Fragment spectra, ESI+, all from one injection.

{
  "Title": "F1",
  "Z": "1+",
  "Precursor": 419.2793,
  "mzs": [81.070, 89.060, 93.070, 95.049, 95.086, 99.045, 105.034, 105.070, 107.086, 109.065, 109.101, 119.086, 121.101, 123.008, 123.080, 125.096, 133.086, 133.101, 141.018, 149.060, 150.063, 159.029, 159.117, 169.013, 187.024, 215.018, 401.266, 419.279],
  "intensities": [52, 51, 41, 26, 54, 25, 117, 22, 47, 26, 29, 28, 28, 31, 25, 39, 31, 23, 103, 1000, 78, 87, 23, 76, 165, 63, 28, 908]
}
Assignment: Formula only (level 4): ion C25H39O5+; adduct uncertain. Retention 303 s.
Annotated peaks: 419.279 = C25H39O5+ precursor | 169.013 = C7H5O5+ | 159.029 = C6H7O5+ | 149.060 = C9H9O2+ | 141.018 = C6H5O4+ | 107.086 = C8H11+ | 105.034 = C7H5O+ | 95.086 = C7H11+ | 93.070 = C7H9+ | 81.070 = C6H9+

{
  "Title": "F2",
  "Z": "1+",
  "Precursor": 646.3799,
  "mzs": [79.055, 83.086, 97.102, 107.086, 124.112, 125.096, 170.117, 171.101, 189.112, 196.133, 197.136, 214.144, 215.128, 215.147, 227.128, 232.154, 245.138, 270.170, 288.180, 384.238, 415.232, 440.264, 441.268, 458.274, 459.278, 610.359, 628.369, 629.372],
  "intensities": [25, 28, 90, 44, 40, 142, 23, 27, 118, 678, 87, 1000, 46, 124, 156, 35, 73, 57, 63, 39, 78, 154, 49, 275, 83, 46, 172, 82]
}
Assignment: C32H56NO12+; most likely C32H55NO12 as [M+H]+. No structure assigned. Class: Glycerolipids. Retention 269 s.
Annotated peaks: 628.369 = C32H54NO11+ loss of H2O | 610.359 = C32H52NO10+ loss of 2 H2O | 458.274 = C23H40NO8+ loss of C9H16O4 | 440.264 = C23H38NO7+ | 415.232 = C21H35O8+ | 288.180 = C14H26NO5+ | 270.170 = C14H24NO4+ | 245.138 = C12H21O5+ | 227.128 = C12H19O4+ | 215.128 = C11H19O4+ | 214.144 = C11H20NO3+ | 196.133 = C11H18NO2+ | 189.112 = C9H17O4+ | 125.096 = C8H13O+ | 124.112 = C8H14N+ | 107.086 = C8H11+ | 97.102 = C7H13+

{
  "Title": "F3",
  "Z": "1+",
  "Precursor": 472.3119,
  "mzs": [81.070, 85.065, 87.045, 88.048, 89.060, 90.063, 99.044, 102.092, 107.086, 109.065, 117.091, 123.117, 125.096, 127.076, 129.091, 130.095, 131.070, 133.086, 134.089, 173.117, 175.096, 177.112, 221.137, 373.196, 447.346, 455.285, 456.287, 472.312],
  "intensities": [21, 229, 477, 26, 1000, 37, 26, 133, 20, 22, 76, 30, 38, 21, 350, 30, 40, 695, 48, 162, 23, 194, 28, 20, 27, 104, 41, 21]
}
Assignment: C21H46NO10+; most likely C21H42O10 as [M+NH4]+. No structure assigned. Class: Organooxygen compounds. Retention 172 s.
Annotated peaks: 472.312 = C21H46NO10+ precursor | 455.285 = C21H43O10+ loss of NH3 | 177.112 = C8H17O4+ | 173.117 = C9H17O3+ | 133.086 = C6H13O3+ | 129.091 = C7H13O2+ | 117.091 = C6H13O2+ | 89.060 = C4H9O2+ | 87.045 = C4H7O2+ | 85.065 = C5H9O+
Ranked candidates for C21H42O10 [M+NH4]+: 46% C=CCOCCOCCOCCOCCOCCOCCOCCOCCOCCO | 54% something else

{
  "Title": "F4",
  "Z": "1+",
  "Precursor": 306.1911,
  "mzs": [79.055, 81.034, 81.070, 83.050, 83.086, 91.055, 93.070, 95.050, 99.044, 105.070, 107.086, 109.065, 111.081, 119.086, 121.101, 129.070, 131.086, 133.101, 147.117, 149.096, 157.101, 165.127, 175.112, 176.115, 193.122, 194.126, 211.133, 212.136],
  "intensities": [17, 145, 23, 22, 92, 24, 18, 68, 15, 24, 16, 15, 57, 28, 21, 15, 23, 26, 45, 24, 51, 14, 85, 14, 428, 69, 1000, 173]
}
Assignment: C14H28NO6+; most likely C14H24O6 as [M+NH4]+. No structure assigned. Retention 187 s.
Annotated peaks: 211.133 = C12H19O3+ loss of C2H9NO3 | 193.122 = C12H17O2+ loss of C2H11NO4 | 175.112 = C12H15O+ loss of C2H13NO5 | 157.101 = C12H13+ loss of C2H15NO6 | 147.117 = C11H15+ loss of C3H13NO6 | 111.081 = C7H11O+ loss of C7H17NO5 | 95.050 = C6H7O+ | 83.086 = C6H11+ | 81.034 = C5H5O+

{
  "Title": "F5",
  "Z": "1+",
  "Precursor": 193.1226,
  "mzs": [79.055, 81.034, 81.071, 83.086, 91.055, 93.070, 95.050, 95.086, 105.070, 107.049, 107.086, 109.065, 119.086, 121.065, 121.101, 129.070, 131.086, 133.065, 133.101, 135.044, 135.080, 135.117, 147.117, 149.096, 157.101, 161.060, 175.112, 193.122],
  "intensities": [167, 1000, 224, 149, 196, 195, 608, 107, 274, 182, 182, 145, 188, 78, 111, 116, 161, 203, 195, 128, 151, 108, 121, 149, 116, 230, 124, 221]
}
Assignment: Ion formula C12H17O2+; adduct and structure open. Possibly an in-source product of F4. Retention 186 s.
Annotated peaks: 193.122 = C12H17O2+ precursor | 175.112 = C12H15O+ loss of H2O | 157.101 = C12H13+ loss of 2 H2O | 149.096 = C10H13O+ loss of C2H4O | 147.117 = C11H15+ loss of CH2O2 | 135.117 = C10H15+ loss of C2H2O2 | 135.080 = C9H11O+ loss of C3H6O | 135.044 = C8H7O2+ loss of C4H10 | 133.101 = C10H13+ loss of C2H4O2 | 133.065 = C9H9O+ loss of C3H8O | 131.086 = C10H11+ loss of C2H6O2 | 129.070 = C10H9+ loss of C2H8O2 | 121.101 = C9H13+ loss of C3H4O2 | 121.065 = C8H9O+ loss of C4H8O | 119.086 = C9H11+ loss of C3H6O2 | 109.065 = C7H9O+ loss of C5H8O | 107.086 = C8H11+ loss of C4H6O2 | 107.049 = C7H7O+ loss of C5H10O | 105.070 = C8H9+ loss of C4H8O2 | 95.086 = C7H11+ loss of C5H6O2 | 95.050 = C6H7O+ loss of C6H10O | 93.070 = C7H9+ loss of C5H8O2 | 91.055 = C7H7+ loss of C5H10O2 | 83.086 = C6H11+ loss of C6H6O2 | 81.071 = C6H9+ loss of C6H8O2 | 81.034 = C5H5O+ loss of C7H12O | 79.055 = C6H7+ loss of C6H10O2

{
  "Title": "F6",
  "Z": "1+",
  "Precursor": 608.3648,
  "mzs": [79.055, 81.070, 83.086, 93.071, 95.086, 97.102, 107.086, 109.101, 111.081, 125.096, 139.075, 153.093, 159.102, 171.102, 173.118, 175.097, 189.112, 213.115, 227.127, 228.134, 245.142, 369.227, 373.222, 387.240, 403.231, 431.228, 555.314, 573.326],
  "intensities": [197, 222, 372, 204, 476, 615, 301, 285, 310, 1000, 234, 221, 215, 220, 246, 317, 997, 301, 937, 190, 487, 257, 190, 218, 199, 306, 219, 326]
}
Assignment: Ion formula C29H54NO12+; adduct and structure open. Retention 265 s.
Annotated peaks: 573.326 = C29H49O11+ loss of H2O + NH3 | 431.228 = C21H35O9+ loss of C8H19NO3 | 373.222 = C19H33O7+ | 369.227 = C20H33O6+ | 227.127 = C12H19O4+ | 213.115 = C14H15NO+• | 189.112 = C9H17O4+ | 175.097 = C8H15O4+ | 173.118 = C9H17O3+ | 171.102 = C9H15O3+ | 159.102 = C8H15O3+ | 139.075 = C8H11O2+ | 125.096 = C8H13O+ | 111.081 = C7H11O+ | 109.101 = C8H13+ | 107.086 = C8H11+ | 97.102 = C7H13+ | 95.086 = C7H11+ | 83.086 = C6H11+ | 81.070 = C6H9+ | 79.055 = C6H7+

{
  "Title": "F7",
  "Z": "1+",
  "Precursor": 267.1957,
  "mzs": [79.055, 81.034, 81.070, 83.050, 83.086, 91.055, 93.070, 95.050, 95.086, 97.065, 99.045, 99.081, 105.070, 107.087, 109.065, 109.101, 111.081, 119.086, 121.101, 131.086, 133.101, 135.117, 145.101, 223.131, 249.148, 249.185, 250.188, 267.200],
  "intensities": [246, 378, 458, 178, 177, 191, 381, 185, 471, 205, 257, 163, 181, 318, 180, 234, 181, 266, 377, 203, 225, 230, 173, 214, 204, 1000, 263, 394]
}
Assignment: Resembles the [M+H-2H2O]+ spectrum of FA 18:2;O3 (m/z 293.2111); the precursor differs by -C2H2. (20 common, 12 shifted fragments) Ion formula C16H27O3+. The formula is firmer than the structure. Retention 267 s.
Annotated peaks: 249.185 = C16H25O2+ loss of H2O | 145.101 = C11H13+ loss of C5H14O3 | 135.117 = C10H15+ loss of C6H12O3 | 133.101 = C10H13+ loss of C6H14O3 | 131.086 = C10H11+ loss of C6H16O3 | 121.101 = C9H13+ loss of C7H14O3 | 119.086 = C9H11+ loss of C7H16O3 | 111.081 = C7H11O+ loss of C9H16O2 | 109.101 = C8H13+ loss of C8H14O3 | 109.065 = C7H9O+ loss of C9H18O2 | 105.070 = C8H9+ loss of C8H18O3 | 99.081 = C6H11O+ loss of C10H16O2 | 97.065 = C6H9O+ loss of C10H18O2 | 95.086 = C7H11+ loss of C9H16O3 | 95.050 = C6H7O+ loss of C10H20O2 | 93.070 = C7H9+ loss of C9H18O3 | 91.055 = C7H7+ loss of C9H20O3 | 83.086 = C6H11+ loss of C10H16O3 | 83.050 = C5H7O+ loss of C11H20O2 | 81.070 = C6H9+ loss of C10H18O3 | 81.034 = C5H5O+ loss of C11H22O2 | 79.055 = C6H7+ loss of C10H20O3

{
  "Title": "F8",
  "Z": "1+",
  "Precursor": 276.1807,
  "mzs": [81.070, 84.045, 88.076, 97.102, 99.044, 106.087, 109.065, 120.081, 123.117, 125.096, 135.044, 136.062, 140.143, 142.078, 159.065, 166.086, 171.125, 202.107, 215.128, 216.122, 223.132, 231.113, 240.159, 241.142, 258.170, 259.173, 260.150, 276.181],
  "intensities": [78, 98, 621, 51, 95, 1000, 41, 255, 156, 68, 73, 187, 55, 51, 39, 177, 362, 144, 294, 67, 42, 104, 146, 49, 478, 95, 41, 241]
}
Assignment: C13H26NO5+; most likely C13H25NO5 as [M+H]+. No structure assigned. Retention 137 s.
Annotated peaks: 276.181 = C13H26NO5+ precursor | 260.150 = C12H22NO5+ loss of CH4 | 258.170 = C13H24NO4+ loss of H2O | 240.159 = C13H22NO3+ loss of 2 H2O | 223.132 = C13H19O3+ loss of 2 H2O + NH3 | 215.128 = C11H19O4+ loss of C2H7NO | 202.107 = C9H16NO4+ loss of C4H10O | 140.143 = C9H18N+ loss of C4H8O5 | 135.044 = C8H7O2+ loss of C5H19NO3 | 125.096 = C8H13O+ loss of C5H13NO4 | 123.117 = C9H15+ loss of C4H11NO5 | 120.081 = C8H10N+ loss of C5H16O5 | 109.065 = C7H9O+ loss of C6H17NO4 | 106.087 = C4H12NO2+ loss of C9H14O3 | 99.044 = C5H7O2+ loss of C8H19NO3 | 97.102 = C7H13+ loss of C6H13NO5 | 88.076 = C4H10NO+ loss of C9H16O4 | 84.045 = C4H6NO+ loss of C9H20O4 | 81.070 = C6H9+ loss of C7H17NO5
Ranked candidates for C13H25NO5 [M+H]+: 9% O=C(O)CCCCCCCC(=O)N(CCO)CCO (in silico) | 8% O=C(O)CCCCCCCC(=O)OCCNCCO (in silico) | 83% something else

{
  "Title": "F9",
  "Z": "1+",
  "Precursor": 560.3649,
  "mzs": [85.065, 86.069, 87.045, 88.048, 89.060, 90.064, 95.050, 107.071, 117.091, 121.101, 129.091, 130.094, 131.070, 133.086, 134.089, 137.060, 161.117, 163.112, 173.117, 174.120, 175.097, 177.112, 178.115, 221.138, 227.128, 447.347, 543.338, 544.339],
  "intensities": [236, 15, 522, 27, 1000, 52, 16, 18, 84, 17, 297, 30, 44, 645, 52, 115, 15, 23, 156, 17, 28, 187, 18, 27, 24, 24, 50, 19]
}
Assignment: C25H54NO12+; most likely C25H50O12 as [M+NH4]+. No structure assigned. Class: Organooxygen compounds. Retention 181 s.
Annotated peaks: 543.338 = C25H51O12+ loss of NH3 | 177.112 = C8H17O4+ | 173.117 = C9H17O3+ | 137.060 = C8H9O2+ | 133.086 = C6H13O3+ | 131.070 = C6H11O3+ | 129.091 = C7H13O2+ | 117.091 = C6H13O2+ | 89.060 = C4H9O2+ | 87.045 = C4H7O2+ | 85.065 = C5H9O+
Ranked candidates for C25H50O12 [M+NH4]+: 44% C=CCOCCOCCOCCOCCOCCOCCOCCOCCOCCOCCOCCO | 5% CC(C)(C)OC(=O)CCOCCOCCOCCOCCOCCOCCOCCOCCOCCO | 3% C=C(C)OCCOCCOCCOCCOCCOCCOCCOCCOCCOCCOCCO (in silico) | 48% something else

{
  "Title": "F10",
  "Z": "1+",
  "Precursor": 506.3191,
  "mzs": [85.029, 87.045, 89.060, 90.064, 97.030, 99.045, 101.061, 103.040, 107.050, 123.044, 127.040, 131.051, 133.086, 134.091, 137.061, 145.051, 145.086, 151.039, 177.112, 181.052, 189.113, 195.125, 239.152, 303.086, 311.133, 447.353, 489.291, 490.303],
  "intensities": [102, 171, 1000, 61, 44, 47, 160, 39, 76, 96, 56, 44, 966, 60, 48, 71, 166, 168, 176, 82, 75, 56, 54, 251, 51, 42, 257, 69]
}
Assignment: C21H48NO12+; most likely C21H44O12 as [M+NH4]+. No structure assigned. Retention 131 s.
Annotated peaks: 489.291 = C21H45O12+ loss of NH3 | 189.113 = C9H17O4+ | 177.112 = C8H17O4+ | 151.039 = C8H7O3+ | 145.086 = C7H13O3+ | 133.086 = C6H13O3+ | 123.044 = C7H7O2+ | 107.050 = C7H7O+ | 89.060 = C4H9O2+ | 87.045 = C4H7O2+ | 85.029 = C4H5O2+
Ranked candidates for C21H44O12 [M+NH4]+: 6% OCCOCCOCCOCCOCCOCC(O)COCCOCCOCCOCCO (in silico) | 6% OCCOCCOCCOCCOCCOCCOCC(O)COCCOCCOCCO (in silico) | 88% something else

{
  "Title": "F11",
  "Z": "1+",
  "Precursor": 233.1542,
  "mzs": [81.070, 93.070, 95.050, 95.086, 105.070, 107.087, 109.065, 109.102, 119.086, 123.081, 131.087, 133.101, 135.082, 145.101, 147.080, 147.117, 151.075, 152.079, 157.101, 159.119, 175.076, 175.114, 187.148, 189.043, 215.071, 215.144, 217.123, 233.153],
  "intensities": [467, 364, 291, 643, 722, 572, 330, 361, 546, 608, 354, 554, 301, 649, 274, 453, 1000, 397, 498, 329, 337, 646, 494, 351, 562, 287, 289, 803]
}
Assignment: Ion formula C15H21O2+; adduct and structure open. Retention 194 s.
Annotated peaks: 233.153 = C15H21O2+ precursor | 217.123 = C14H17O2+ loss of CH4 | 187.148 = C14H19+ loss of CH2O2 | 175.076 = C11H11O2+ loss of C4H10 | 157.101 = C12H13+ loss of C3H8O2 | 151.075 = C9H11O2+ loss of C6H10 | 147.117 = C11H15+ loss of C4H6O2 | 147.080 = C10H11O+ loss of C5H10O | 145.101 = C11H13+ loss of C4H8O2 | 133.101 = C10H13+ loss of C5H8O2 | 123.081 = C8H11O+ loss of C7H10O | 119.086 = C9H11+ loss of C6H10O2 | 109.102 = C8H13+ loss of C7H8O2 | 109.065 = C7H9O+ loss of C8H12O | 105.070 = C8H9+ loss of C7H12O2 | 95.086 = C7H11+ loss of C8H10O2 | 95.050 = C6H7O+ loss of C9H14O | 93.070 = C7H9+ loss of C8H12O2 | 81.070 = C6H9+ loss of C9H12O2
Ranked candidates for C15H20O2 [M+H]+: 30% C=C1C(=O)OC2CC3(C)CCCC(=C)C3CC12 | 5% Frullanolide, C=C1C(=O)OC2C3=C(C)CCCC3(C)CCC12 | 65% something else

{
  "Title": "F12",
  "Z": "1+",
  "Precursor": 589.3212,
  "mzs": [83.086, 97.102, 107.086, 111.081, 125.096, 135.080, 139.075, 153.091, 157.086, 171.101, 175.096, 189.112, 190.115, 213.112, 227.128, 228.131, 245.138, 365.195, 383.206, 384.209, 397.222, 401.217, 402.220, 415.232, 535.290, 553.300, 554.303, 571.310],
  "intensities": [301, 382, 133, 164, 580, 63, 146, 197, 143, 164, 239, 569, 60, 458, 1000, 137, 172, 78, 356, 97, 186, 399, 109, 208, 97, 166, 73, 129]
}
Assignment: Ion formula C29H49O12+; adduct and structure open. Class: Glycerolipids. Retention 286 s.
Annotated peaks: 571.310 = C29H47O11+ loss of H2O | 553.300 = C29H45O10+ loss of 2 H2O | 535.290 = C29H43O9+ loss of 3 H2O | 415.232 = C21H35O8+ loss of C8H14O4 | 401.217 = C20H33O8+ loss of C9H16O4 | 397.222 = C21H33O7+ loss of C8H16O5 | 383.206 = C20H31O7+ | 365.195 = C20H29O6+ | 245.138 = C12H21O5+ | 227.128 = C12H19O4+ | 213.112 = C11H17O4+ | 189.112 = C9H17O4+ | 175.096 = C8H15O4+ | 171.101 = C9H15O3+ | 157.086 = C8H13O3+ | 153.091 = C9H13O2+ | 139.075 = C8H11O2+ | 135.080 = C9H11O+ | 125.096 = C8H13O+ | 111.081 = C7H11O+ | 107.086 = C8H11+ | 97.102 = C7H13+ | 83.086 = C6H11+

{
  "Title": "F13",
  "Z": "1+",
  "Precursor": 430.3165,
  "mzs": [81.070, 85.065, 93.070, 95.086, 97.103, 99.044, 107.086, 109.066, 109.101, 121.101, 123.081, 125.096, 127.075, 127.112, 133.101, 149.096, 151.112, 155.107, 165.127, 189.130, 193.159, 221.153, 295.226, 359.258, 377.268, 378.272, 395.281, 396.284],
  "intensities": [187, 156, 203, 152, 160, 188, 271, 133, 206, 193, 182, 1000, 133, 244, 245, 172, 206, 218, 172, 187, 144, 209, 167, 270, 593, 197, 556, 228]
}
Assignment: C23H44NO6+; most likely C23H40O6 as [M+NH4]+. No structure assigned. Retention 256 s.
Annotated peaks: 395.281 = C23H39O5+ loss of H2O + NH3 | 377.268 = C23H37O4+ loss of 2 H2O + NH3 | 359.258 = C23H35O3+ loss of H9NO3 | 295.226 = C18H31O3+ loss of C5H13NO3 | 221.153 = C14H21O2+ | 193.159 = C13H21O+ | 165.127 = C11H17O+ | 155.107 = C9H15O2+ | 151.112 = C10H15O+ | 149.096 = C10H13O+ | 133.101 = C10H13+ | 127.112 = C8H15O+ | 127.075 = C7H11O2+ | 125.096 = C8H13O+ | 123.081 = C8H11O+ | 121.101 = C9H13+ | 109.101 = C8H13+ | 107.086 = C8H11+ | 99.044 = C5H7O2+ | 95.086 = C7H11+ | 93.070 = C7H9+ | 85.065 = C5H9O+ | 81.070 = C6H9+

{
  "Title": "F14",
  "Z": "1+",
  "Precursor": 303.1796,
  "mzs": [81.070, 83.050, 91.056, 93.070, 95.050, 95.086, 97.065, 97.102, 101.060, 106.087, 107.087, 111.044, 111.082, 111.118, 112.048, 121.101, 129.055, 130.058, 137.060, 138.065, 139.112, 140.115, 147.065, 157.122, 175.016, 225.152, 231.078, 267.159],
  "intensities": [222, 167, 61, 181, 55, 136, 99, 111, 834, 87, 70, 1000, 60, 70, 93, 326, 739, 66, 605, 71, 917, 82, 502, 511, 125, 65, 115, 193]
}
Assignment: Ion formula C15H27O6+; adduct and structure open. Retention 239 s.
Annotated peaks: 267.159 = C15H23O4+ loss of 2 H2O | 157.122 = C9H17O2+ loss of C6H10O4 | 147.065 = C6H11O4+ loss of C9H16O2 | 139.112 = C9H15O+ loss of C6H12O5 | 137.060 = C8H9O2+ loss of C7H18O4 | 129.055 = C6H9O3+ loss of C9H18O3 | 121.101 = C9H13+ loss of C6H14O6 | 111.044 = C6H7O2+ loss of C9H20O4 | 101.060 = C5H9O2+ | 97.102 = C7H13+ | 97.065 = C6H9O+ | 95.086 = C7H11+ | 93.070 = C7H9+ | 83.050 = C5H7O+ | 81.070 = C6H9+

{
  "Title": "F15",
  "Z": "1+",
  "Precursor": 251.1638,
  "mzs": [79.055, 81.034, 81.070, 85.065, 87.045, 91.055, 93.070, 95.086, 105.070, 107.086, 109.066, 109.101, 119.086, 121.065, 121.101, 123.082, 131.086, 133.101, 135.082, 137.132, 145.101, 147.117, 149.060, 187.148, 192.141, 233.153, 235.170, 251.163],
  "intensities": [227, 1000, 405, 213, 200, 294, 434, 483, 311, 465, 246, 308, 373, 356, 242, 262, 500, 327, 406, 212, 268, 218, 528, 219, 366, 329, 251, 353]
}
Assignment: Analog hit: 5-hydroxyculmorin | CC1(C)C(O)CCC2(C)C3C(O)CC2(C)C(O)C31 | [M+H-H2O]+ | delta +13.9793 | +O -H2. 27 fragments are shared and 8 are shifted. That gives C15H23O3+. Treat the relationship as a lead only. Retention 238 s.
Annotated peaks: 251.163 = C15H23O3+ precursor | 233.153 = C15H21O2+ loss of H2O | 149.060 = C9H9O2+ loss of C6H14O | 147.117 = C11H15+ loss of C4H8O3 | 145.101 = C11H13+ loss of C4H10O3 | 137.132 = C10H17+ loss of C5H6O3 | 133.101 = C10H13+ loss of C5H10O3 | 131.086 = C10H11+ loss of C5H12O3 | 121.101 = C9H13+ loss of C6H10O3 | 121.065 = C8H9O+ loss of C7H14O2 | 119.086 = C9H11+ loss of C6H12O3 | 109.101 = C8H13+ loss of C7H10O3 | 107.086 = C8H11+ loss of C7H12O3 | 105.070 = C8H9+ loss of C7H14O3 | 95.086 = C7H11+ loss of C8H12O3 | 93.070 = C7H9+ loss of C8H14O3 | 91.055 = C7H7+ loss of C8H16O3 | 85.065 = C5H9O+ loss of C10H14O2 | 81.070 = C6H9+ loss of C9H14O3 | 81.034 = C5H5O+ loss of C10H18O2 | 79.055 = C6H7+ loss of C9H16O3

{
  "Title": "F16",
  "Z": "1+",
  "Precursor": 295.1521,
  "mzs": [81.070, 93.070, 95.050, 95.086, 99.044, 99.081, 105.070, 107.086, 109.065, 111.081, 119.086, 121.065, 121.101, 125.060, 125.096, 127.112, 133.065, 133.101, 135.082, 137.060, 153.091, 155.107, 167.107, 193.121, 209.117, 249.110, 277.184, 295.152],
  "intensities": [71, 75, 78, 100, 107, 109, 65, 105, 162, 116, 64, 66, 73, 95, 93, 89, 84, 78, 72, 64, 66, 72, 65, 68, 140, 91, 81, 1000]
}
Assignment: Ion formula C14H24NaO5+; adduct and structure open. This ion alone may not settle the call. Retention 198 s.
Annotated peaks: 295.152 = C14H24NaO5+ precursor | 249.110 = C12H18NaO4+ loss of C2H6O | 209.117 = C12H17O3+ loss of C2H7NaO2 | 167.107 = C10H15O2+ loss of C4H9NaO3 | 155.107 = C9H15O2+ loss of C5H9NaO3 | 153.091 = C9H13O2+ loss of C5H11NaO3 | 137.060 = C8H9O2+ loss of C6H15NaO3 | 133.101 = C10H13+ loss of C4H11NaO5 | 133.065 = C9H9O+ loss of C5H15NaO4 | 127.112 = C8H15O+ loss of C6H9NaO4 | 125.096 = C8H13O+ loss of C6H11NaO4 | 125.060 = C7H9O2+ loss of C7H15NaO3 | 121.101 = C9H13+ loss of C5H11NaO5 | 121.065 = C8H9O+ loss of C6H15NaO4 | 119.086 = C9H11+ loss of C5H13NaO5 | 111.081 = C7H11O+ loss of C7H13NaO4 | 109.065 = C7H9O+ loss of C7H15NaO4 | 107.086 = C8H11+ loss of C6H13NaO5 | 105.070 = C8H9+ loss of C6H15NaO5 | 99.081 = C6H11O+ loss of C8H13NaO4 | 99.044 = C5H7O2+ loss of C9H17NaO3 | 95.086 = C7H11+ | 95.050 = C6H7O+ | 93.070 = C7H9+ | 81.070 = C6H9+

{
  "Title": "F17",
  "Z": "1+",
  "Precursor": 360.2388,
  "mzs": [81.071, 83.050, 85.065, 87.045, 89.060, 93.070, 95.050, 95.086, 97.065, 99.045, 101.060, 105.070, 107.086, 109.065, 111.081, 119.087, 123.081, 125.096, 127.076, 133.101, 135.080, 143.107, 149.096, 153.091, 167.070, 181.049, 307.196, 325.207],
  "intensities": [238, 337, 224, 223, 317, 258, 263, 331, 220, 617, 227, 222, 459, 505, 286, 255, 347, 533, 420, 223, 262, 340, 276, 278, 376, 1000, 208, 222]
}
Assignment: Ion formula C18H34NO6+; adduct and structure open. Retention 194 s.
Annotated peaks: 181.049 = C9H9O4+ loss of C9H25NO2 | 167.070 = C9H11O3+ loss of C9H23NO3 | 153.091 = C9H13O2+ | 149.096 = C10H13O+ | 143.107 = C8H15O2+ | 135.080 = C9H11O+ | 133.101 = C10H13+ | 127.076 = C7H11O2+ | 125.096 = C8H13O+ | 123.081 = C8H11O+ | 111.081 = C7H11O+ | 109.065 = C7H9O+ | 107.086 = C8H11+ | 105.070 = C8H9+ | 101.060 = C5H9O2+ | 99.045 = C5H7O2+ | 97.065 = C6H9O+ | 95.086 = C7H11+ | 95.050 = C6H7O+ | 93.070 = C7H9+ | 89.060 = C4H9O2+ | 87.045 = C4H7O2+ | 85.065 = C5H9O+ | 83.050 = C5H7O+ | 81.071 = C6H9+

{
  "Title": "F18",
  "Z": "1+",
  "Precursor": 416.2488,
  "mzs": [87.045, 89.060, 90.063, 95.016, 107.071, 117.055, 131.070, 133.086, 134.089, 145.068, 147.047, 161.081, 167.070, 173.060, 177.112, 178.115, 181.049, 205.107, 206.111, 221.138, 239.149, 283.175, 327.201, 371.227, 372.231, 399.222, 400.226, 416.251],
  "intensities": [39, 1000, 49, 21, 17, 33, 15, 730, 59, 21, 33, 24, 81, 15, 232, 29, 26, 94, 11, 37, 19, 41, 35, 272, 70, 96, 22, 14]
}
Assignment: C17H38NO10+; most likely C17H34O10 as [M+NH4]+. No structure assigned. Retention 140 s.
Annotated peaks: 416.251 = C17H38NO10+ precursor | 399.222 = C17H35O10+ loss of NH3 | 371.227 = C16H35O9+ loss of CH3NO | 283.175 = C12H27O7+ loss of C5H11NO3 | 205.107 = C9H17O5+ | 177.112 = C8H17O4+ | 167.070 = C9H11O3+ | 133.086 = C6H13O3+ | 89.060 = C4H9O2+
Ranked candidates for C17H34O10 [M+NH4]+: 20% O=COCCOCCOCCOCCOCCOCCOCCOCCO (in silico) | 80% something else

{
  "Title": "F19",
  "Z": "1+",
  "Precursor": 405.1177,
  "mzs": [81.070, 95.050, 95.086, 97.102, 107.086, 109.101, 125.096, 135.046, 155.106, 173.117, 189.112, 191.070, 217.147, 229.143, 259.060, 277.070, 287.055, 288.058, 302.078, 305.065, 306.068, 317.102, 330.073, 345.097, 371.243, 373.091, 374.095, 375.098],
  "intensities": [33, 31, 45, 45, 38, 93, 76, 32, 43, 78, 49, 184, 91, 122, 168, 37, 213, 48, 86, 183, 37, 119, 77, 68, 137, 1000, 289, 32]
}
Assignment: C20H21O9+; most likely C20H20O9 as [M+H]+. No structure assigned. Retention 244 s.
Annotated peaks: 373.091 = C19H17O8+ loss of CH4O | 345.097 = C18H17O7+ loss of C2H4O2 | 317.102 = C17H17O6+ loss of C3H4O3 | 305.065 = C15H13O7+ loss of C5H8O2 | 287.055 = C15H11O6+ loss of C5H10O3 | 259.060 = C14H11O5+ loss of C6H10O4 | 191.070 = C11H11O3+ | 155.106 = C9H15O2+ | 125.096 = C8H13O+ | 109.101 = C8H13+ | 97.102 = C7H13+ | 95.086 = C7H11+

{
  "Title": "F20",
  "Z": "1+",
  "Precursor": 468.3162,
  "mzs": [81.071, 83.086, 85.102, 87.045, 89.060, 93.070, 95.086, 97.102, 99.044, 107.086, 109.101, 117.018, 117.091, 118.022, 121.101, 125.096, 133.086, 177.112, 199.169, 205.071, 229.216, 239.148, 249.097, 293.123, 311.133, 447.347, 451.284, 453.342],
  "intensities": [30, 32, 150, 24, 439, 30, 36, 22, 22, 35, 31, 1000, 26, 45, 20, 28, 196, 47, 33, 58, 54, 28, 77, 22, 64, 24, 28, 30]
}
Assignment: C22H46NO9+; most likely C22H42O9 as [M+NH4]+. No structure assigned. Retention 305 s.
Annotated peaks: 311.133 = C12H23O9+ loss of C10H23N | 249.097 = C10H17O7+ | 229.216 = C14H29O2+ | 205.071 = C8H13O6+ | 177.112 = C8H17O4+ | 133.086 = C6H13O3+ | 117.018 = C4H5O4+ | 89.060 = C4H9O2+ | 85.102 = C6H13+
Ranked candidates for C22H42O9 [M+NH4]+: 13% CCCCCCCCCCOCCOCCOCCOCCOCCOC(=O)C(=O)O (in silico) | 87% something else

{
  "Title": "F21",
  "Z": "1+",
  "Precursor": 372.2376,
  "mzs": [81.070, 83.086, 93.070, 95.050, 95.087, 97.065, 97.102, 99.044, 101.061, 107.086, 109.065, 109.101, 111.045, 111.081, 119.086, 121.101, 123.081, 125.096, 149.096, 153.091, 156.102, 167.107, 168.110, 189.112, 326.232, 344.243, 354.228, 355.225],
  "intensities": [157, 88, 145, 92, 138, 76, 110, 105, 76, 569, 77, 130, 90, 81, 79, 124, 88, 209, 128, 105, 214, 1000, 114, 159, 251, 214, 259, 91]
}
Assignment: Ion formula C19H34NO6+; adduct and structure open. Retention 263 s.
Annotated peaks: 354.228 = C19H32NO5+ loss of H2O | 344.243 = C18H34NO5+ loss of CO | 326.232 = C18H32NO4+ loss of CH2O2 | 189.112 = C9H17O4+ loss of C10H17NO2 | 167.107 = C10H15O2+ | 156.102 = C8H14NO2+ | 153.091 = C9H13O2+ | 149.096 = C10H13O+ | 125.096 = C8H13O+ | 123.081 = C8H11O+ | 121.101 = C9H13+ | 119.086 = C9H11+ | 111.081 = C7H11O+ | 111.045 = C6H7O2+ | 109.101 = C8H13+ | 109.065 = C7H9O+ | 107.086 = C8H11+ | 99.044 = C5H7O2+ | 97.102 = C7H13+ | 97.065 = C6H9O+ | 95.050 = C6H7O+ | 93.070 = C7H9+ | 83.086 = C6H11+ | 81.070 = C6H9+

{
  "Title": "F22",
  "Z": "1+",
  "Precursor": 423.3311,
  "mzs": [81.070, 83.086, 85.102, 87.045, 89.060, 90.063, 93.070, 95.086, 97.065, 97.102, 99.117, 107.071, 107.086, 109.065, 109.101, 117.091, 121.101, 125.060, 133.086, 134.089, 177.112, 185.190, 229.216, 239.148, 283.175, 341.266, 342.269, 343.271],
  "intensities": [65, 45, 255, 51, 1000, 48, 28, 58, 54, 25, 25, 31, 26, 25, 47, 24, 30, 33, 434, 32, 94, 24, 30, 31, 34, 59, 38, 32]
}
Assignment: Ion formula C22H47O7+; adduct and structure open. Class: Organooxygen compounds. Retention 322 s.
Annotated peaks: 177.112 = C8H17O4+ | 133.086 = C6H13O3+ | 109.101 = C8H13+ | 97.065 = C6H9O+ | 95.086 = C7H11+ | 89.060 = C4H9O2+ | 87.045 = C4H7O2+ | 85.102 = C6H13+ | 83.086 = C6H11+ | 81.070 = C6H9+

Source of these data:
Listed for the study as a whole: Homo sapiens, environmental samples
Instrument: Orbitrap (Q-Exactive)
Study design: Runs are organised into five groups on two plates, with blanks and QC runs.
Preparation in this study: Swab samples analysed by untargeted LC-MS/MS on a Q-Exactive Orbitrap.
Material: swab
